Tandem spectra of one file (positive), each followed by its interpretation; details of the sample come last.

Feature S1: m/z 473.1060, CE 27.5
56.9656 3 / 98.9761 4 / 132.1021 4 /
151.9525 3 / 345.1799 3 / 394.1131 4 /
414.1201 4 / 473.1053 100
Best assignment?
Unassigned.

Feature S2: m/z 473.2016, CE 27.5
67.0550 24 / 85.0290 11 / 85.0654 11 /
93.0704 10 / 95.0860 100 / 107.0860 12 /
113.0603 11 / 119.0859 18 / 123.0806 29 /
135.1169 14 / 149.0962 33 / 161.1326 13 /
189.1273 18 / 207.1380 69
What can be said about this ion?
Assigned ions: 207.1380 C13H19O2+, 95.0860 C7H11+. The ion is C22H33O11+. Confidence 0.98.

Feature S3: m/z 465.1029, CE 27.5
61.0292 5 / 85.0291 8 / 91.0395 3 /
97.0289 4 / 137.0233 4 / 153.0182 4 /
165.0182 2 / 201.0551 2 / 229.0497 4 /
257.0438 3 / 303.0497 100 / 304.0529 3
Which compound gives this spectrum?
Fragment formulas: 303.0497 C15H11O7+, 85.0291 C4H5O2+. C21H20O12, seen as [M+H]+. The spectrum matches Hyperoside, O=c1c(OC2OC(CO)C(O)C(O)C2O)c(-c2ccc(O)c(O)c2)oc2cc(O)cc(O)c12 (MSI level 2). The spectrum does not separate it from Isoquercitroside (O=c1c(OC2OC(C(O)CO)C(O)C2O)c(-c2ccc(O)c(O)c2)oc2cc(O)cc(O)c12).

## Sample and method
Species named by the depositors: Rostellularia procumbens
MS platform: Q Exactive
Study: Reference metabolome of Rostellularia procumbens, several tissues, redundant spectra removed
